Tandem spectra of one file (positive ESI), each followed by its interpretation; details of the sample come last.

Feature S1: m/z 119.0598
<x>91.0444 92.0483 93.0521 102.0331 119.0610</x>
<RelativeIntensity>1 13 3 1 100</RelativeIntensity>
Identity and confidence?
Likely formula C7H6N2 ([M+H]+, ion C7H7N2+). Retention 31 s.
Annotated peaks: m/z 92.0483 C6H6N+ (HCN lost); m/z 102.0331 C7H4N+ (NH3 lost); m/z 119.0610 C7H7N2+ precursor
Chance of each structure for C7H6N2 [M+H]+: 4-Aminobenzonitrile, N#Cc1ccc(N)cc1, p=7%; 3-Aminobenzonitril, N#Cc1cccc(N)c1, p=4%; other, p=89%

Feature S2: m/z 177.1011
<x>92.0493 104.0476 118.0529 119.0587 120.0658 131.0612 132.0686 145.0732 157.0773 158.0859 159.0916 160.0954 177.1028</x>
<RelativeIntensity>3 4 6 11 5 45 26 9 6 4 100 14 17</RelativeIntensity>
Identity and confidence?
Likely formula C10H12N2O ([M+H]+, ion C10H13N2O+). Retention 48 s.
Annotated peaks: m/z 119.0587 C7H7N2+ (C3H6O lost); m/z 131.0612 C8H7N2+ (C2H6O lost); m/z 159.0916 C10H11N2+ (H2O lost); m/z 177.1028 C10H13N2O+ precursor
Chance of each structure for C10H12N2O [M+H]+: 3-(1H-benzimidazol-2-yl)propan-1-ol, OCCCc1nc2ccccc2[nH]1, p=45%; other, p=55%

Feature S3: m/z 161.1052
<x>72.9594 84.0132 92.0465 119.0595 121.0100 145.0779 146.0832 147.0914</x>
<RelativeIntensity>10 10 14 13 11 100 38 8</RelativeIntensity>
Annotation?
Likely formula C10H12N2 ([M+H]+, ion C10H13N2+). Retention 87 s.
Annotated peaks: m/z 119.0595 C7H7N2+ (C3H6 lost); m/z 145.0779 C9H9N2+ (CH4 lost); m/z 147.0914 C9H11N2+ (CH2 lost)

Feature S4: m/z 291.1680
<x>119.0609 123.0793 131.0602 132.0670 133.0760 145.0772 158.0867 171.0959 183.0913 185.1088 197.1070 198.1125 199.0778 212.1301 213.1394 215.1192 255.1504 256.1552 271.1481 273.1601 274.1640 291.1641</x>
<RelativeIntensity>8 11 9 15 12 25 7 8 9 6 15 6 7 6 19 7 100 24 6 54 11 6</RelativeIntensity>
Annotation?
Likely formula C16H22N2O3 ([M+H]+, ion C16H23N2O3+). Retention 157 s.
Annotated peaks: m/z 119.0609 C7H7N2+ (C9H16O3 lost); m/z 123.0793 C8H11O+ (C8H12N2O2 lost); m/z 131.0602 C8H7N2+ (C8H16O3 lost); m/z 132.0670 C5H10NO3+ (C11H13N lost); m/z 133.0760 C8H9N2+ (C8H14O3 lost); m/z 145.0772 C9H9N2+ (C7H14O3 lost); m/z 185.1088 C12H13N2+ (C4H10O3 lost); m/z 197.1070 C13H13N2+ (C3H10O3 lost); m/z 212.1301 C11H18NO3+ (C5H5N lost); m/z 213.1394 C14H17N2+ (C2H6O3 lost); m/z 215.1192 C13H15N2O+ (C3H8O2 lost); m/z 255.1504 C16H19N2O+ (2 H2O lost); m/z 273.1601 C16H21N2O2+ (H2O lost)

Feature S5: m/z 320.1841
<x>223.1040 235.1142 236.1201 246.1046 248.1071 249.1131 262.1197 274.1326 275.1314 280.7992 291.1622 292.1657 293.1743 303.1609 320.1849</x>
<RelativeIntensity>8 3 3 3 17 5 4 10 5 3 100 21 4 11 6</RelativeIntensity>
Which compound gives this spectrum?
Precursor ion composition C18H26NO4+; no structure assigned. Retention 176 s.
Annotated peaks: m/z 291.1622 C17H23O4+ (CH3N lost); m/z 303.1609 C18H23O4+ (NH3 lost); m/z 320.1849 C18H26NO4+ precursor

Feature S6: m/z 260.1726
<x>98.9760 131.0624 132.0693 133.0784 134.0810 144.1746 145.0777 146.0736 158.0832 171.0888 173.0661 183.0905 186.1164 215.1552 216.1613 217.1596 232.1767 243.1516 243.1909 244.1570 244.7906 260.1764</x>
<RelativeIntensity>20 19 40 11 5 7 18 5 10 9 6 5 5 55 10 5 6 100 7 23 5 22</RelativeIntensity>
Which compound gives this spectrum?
Likely formula C15H21N3O ([M+H]+, ion C15H22N3O+). Retention 178 s.
Annotated peaks: m/z 145.0777 C9H9N2+ (C6H13NO lost); m/z 183.0905 C12H11N2+ (C3H11NO lost); m/z 215.1552 C14H19N2+ (CH3NO lost); m/z 243.1516 C15H19N2O+ (NH3 lost); m/z 260.1764 C15H22N3O+ precursor
Chance of each structure for C15H21N3O [M+H]+: NC(=O)CCCCCCCc1nc2ccccc2[nH]1 (in silico), p=18%; other, p=82%

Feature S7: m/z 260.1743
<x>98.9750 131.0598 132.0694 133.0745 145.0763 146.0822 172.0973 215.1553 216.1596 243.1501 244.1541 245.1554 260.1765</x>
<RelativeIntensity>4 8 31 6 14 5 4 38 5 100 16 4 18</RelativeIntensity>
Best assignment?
Likely formula C15H21N3O ([M+H]+, ion C15H22N3O+). Retention 180 s.
Annotated peaks: m/z 131.0598 C8H7N2+ (C7H15NO lost); m/z 145.0763 C9H9N2+ (C6H13NO lost); m/z 215.1553 C14H19N2+ (CH3NO lost); m/z 243.1501 C15H19N2O+ (NH3 lost); m/z 260.1765 C15H22N3O+ precursor
Chance of each structure for C15H21N3O [M+H]+: NC(=O)CCCCCCCc1nc2ccccc2[nH]1 (in silico), p=18%; other, p=82%

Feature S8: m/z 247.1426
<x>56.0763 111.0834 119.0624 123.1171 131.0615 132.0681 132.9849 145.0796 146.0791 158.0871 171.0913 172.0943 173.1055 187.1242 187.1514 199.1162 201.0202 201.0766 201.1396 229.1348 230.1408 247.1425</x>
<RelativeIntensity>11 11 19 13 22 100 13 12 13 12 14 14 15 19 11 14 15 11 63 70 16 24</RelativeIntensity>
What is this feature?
The ion is C14H19N2O2+. Retention 186 s.
Annotated peaks: m/z 123.1171 C9H15+ (C5H4N2O2 lost); m/z 131.0615 C8H7N2+ (C6H12O2 lost); m/z 171.0913 C11H11N2+ (C3H8O2 lost); m/z 173.1055 C11H13N2+ (C3H6O2 lost); m/z 187.1242 C12H15N2+ (C2H4O2 lost); m/z 201.1396 C13H17N2+ (CH2O2 lost); m/z 229.1348 C14H17N2O+ (H2O lost); m/z 247.1425 C14H19N2O2+ precursor

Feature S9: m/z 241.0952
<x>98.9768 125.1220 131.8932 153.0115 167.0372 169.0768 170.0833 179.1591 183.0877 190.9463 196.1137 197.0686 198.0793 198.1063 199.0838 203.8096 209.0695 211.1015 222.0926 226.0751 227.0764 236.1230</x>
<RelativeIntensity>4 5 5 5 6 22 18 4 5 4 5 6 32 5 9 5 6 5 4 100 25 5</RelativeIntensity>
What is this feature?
Likely formula C14H12N2O2 ([M+H]+, ion C14H13N2O2+). Retention 193 s.
Annotated peaks: m/z 169.0768 C11H9N2+ (C3H4O2 lost); m/z 197.0686 C12H9N2O+ (C2H4O lost); m/z 209.0695 C13H9N2O+ (CH4O lost)
Chance of each structure for C14H12N2O2 [M+H]+: 2-(1H-benzimidazol-2-yl)-6-methoxyphenol, COc1cccc(-c2nc3ccccc3[nH]2)c1O, p=22%; 4-(1H-benzimidazol-2-yl)-2-methoxyphenol, COc1cc(-c2nc3ccccc3[nH]2)ccc1O, p=12%; other, p=66%

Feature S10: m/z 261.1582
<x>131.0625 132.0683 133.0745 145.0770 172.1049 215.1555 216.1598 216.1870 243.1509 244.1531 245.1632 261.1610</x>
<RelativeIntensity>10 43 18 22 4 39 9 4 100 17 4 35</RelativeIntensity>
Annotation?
Likely formula C15H20N2O2 ([M+H]+, ion C15H21N2O2+). Retention 203 s.
Annotated peaks: m/z 145.0770 C9H9N2+ (C6H12O2 lost); m/z 215.1555 C14H19N2+ (CH2O2 lost); m/z 243.1509 C15H19N2O+ (H2O lost); m/z 261.1610 C15H21N2O2+ precursor

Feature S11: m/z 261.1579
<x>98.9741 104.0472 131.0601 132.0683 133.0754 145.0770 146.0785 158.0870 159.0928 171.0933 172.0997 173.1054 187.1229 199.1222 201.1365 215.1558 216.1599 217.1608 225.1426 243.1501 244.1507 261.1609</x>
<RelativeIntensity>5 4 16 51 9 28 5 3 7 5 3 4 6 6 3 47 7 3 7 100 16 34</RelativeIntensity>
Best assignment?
Likely formula C15H20N2O2 ([M+H]+, ion C15H21N2O2+). Retention 204 s.
Annotated peaks: m/z 131.0601 C8H7N2+ (C7H14O2 lost); m/z 133.0754 C8H9N2+ (C7H12O2 lost); m/z 145.0770 C9H9N2+ (C6H12O2 lost); m/z 159.0928 C10H11N2+ (C5H10O2 lost); m/z 171.0933 C11H11N2+ (C4H10O2 lost); m/z 187.1229 C12H15N2+ (C3H6O2 lost); m/z 199.1222 C13H15N2+ (C2H6O2 lost); m/z 215.1558 C14H19N2+ (CH2O2 lost); m/z 243.1501 C15H19N2O+ (H2O lost); m/z 261.1609 C15H21N2O2+ precursor
Chance of each structure for C15H20N2O2 [M+H]+: O=C(O)CCCCCCCc1nc2ccccc2[nH]1 (in silico), p=21%; other, p=79%

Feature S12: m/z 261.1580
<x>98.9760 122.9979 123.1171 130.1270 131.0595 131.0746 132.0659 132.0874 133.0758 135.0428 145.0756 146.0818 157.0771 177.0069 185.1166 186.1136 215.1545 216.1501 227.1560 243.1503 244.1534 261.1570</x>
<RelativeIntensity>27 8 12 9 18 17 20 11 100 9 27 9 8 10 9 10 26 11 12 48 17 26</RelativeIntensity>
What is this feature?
Tentative composition C15H21N2O2+. Retention 205 s.
Annotated peaks: m/z 123.1171 C9H15+ (C6H6N2O2 lost); m/z 131.0595 C8H7N2+ (C7H14O2 lost); m/z 133.0758 C8H9N2+ (C7H12O2 lost); m/z 135.0428 C8H7O2+ (C7H14N2 lost); m/z 145.0756 C9H9N2+ (C6H12O2 lost); m/z 157.0771 C10H9N2+ (C5H12O2 lost); m/z 215.1545 C14H19N2+ (CH2O2 lost); m/z 243.1503 C15H19N2O+ (H2O lost); m/z 261.1570 C15H21N2O2+ precursor
Chance of each structure for C15H20N2O2 [M+H]+: 8-imidazo[1,5-a]pyridin-5-yloctanoic acid, O=C(O)CCCCCCCc1cccc2cncn12, p=10%; other, p=90%

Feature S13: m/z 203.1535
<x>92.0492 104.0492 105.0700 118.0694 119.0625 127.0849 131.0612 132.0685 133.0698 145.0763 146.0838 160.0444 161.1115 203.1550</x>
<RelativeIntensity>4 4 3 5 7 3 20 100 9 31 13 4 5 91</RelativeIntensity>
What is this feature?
Likely formula C13H18N2 ([M+H]+, ion C13H19N2+). Retention 230 s.
Annotated peaks: m/z 104.0492 C7H6N+ (C6H13N lost); m/z 131.0612 C8H7N2+ (C5H12 lost); m/z 145.0763 C9H9N2+ (C4H10 lost); m/z 203.1550 C13H19N2+ precursor
Chance of each structure for C13H18N2 [M+H]+: 2-hexyl-1H-benzimidazole, CCCCCCc1nc2ccccc2[nH]1, p=46%; other, p=54%

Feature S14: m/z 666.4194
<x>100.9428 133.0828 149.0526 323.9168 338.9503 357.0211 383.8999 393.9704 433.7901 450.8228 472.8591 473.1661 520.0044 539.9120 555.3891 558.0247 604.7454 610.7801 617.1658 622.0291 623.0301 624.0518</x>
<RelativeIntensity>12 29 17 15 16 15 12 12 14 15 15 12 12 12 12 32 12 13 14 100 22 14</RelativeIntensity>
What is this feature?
Not annotated. Retention 232 s.

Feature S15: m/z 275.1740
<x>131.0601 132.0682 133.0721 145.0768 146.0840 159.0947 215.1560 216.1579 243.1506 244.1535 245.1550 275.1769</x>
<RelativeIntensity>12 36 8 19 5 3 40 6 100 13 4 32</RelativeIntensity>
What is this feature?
Likely formula C16H22N2O2 ([M+H]+, ion C16H23N2O2+). Retention 234 s.
Annotated peaks: m/z 131.0601 C8H7N2+ (C8H16O2 lost); m/z 145.0768 C9H9N2+ (C7H14O2 lost); m/z 215.1560 C14H19N2+ (C2H4O2 lost); m/z 243.1506 C15H19N2O+ (CH4O lost); m/z 275.1769 C16H23N2O2+ precursor
Chance of each structure for C16H22N2O2 [M+H]+: COC(=O)CCCCCCCc1nc2ccccc2[nH]1 (in silico), p=22%; other, p=78%

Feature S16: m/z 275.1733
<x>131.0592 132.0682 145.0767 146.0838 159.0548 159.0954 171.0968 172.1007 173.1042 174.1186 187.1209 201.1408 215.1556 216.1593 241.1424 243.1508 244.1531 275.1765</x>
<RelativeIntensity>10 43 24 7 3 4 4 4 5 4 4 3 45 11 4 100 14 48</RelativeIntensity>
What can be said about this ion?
Likely formula C16H22N2O2 ([M+H]+, ion C16H23N2O2+). Retention 235 s.
Annotated peaks: m/z 131.0592 C8H7N2+ (C8H16O2 lost); m/z 145.0767 C9H9N2+ (C7H14O2 lost); m/z 187.1209 C12H15N2+ (C4H8O2 lost); m/z 215.1556 C14H19N2+ (C2H4O2 lost); m/z 243.1508 C15H19N2O+ (CH4O lost); m/z 275.1765 C16H23N2O2+ precursor
Chance of each structure for C16H22N2O2 [M+H]+: COC(=O)CCCCCCCc1nc2ccccc2[nH]1 (in silico), p=22%; other, p=78%

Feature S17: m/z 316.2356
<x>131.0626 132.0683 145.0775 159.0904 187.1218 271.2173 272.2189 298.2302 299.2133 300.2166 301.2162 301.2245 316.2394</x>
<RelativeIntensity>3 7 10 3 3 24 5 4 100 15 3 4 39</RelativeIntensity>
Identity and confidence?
Likely formula C19H29N3O ([M+H]+, ion C19H30N3O+). Retention 249 s.
Annotated peaks: m/z 145.0775 C9H9N2+ (C10H21NO lost); m/z 271.2173 C18H27N2+ (CH3NO lost); m/z 299.2133 C19H27N2O+ (NH3 lost); m/z 316.2394 C19H30N3O+ precursor
Chance of each structure for C19H29N3O [M+H]+: NC(=O)CCCCCCCCCCCc1nc2ccccc2[nH]1 (in silico), p=21%; other, p=79%

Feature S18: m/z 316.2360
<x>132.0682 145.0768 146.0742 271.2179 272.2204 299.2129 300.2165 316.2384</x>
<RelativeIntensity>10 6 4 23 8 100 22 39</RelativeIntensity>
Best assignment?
Likely formula C19H29N3O ([M+H]+, ion C19H30N3O+). Retention 251 s.
Annotated peaks: m/z 145.0768 C9H9N2+ (C10H21NO lost); m/z 271.2179 C18H27N2+ (CH3NO lost); m/z 299.2129 C19H27N2O+ (NH3 lost); m/z 316.2384 C19H30N3O+ precursor
Chance of each structure for C19H29N3O [M+H]+: NC(=O)CCCCCCCCCCCc1nc2ccccc2[nH]1 (in silico), p=21%; other, p=79%

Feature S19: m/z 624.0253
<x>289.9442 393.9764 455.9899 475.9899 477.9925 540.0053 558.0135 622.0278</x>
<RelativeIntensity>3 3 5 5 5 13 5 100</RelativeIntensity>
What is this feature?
Not annotated. Retention 370 s.

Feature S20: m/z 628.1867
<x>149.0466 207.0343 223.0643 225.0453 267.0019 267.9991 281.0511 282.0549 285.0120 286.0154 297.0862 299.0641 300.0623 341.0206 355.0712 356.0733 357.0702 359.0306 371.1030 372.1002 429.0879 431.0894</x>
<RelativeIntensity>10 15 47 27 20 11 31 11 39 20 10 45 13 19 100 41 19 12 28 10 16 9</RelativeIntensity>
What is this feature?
Level 4: C27H34NO16+. Retention 588 s.
Annotated peaks: m/z 281.0511 C9H13O10+; m/z 355.0712 C8H19O15+; m/z 429.0879 C14H21O15+ (C13H13NO lost)

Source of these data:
Instrument: impact
Preparation in this study: Sea surface water extracted on C18 or carbon solid phase; aerosol collected as sea spray; injections of 5-20 uL; reversed-phase LC on Bruker maXis Impact QTOF.
Method: injection 20 uL
Material: sea surface water
Extract: C18 solid-phase filter
Project: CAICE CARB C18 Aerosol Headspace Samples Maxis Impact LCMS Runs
Tags: CAICE
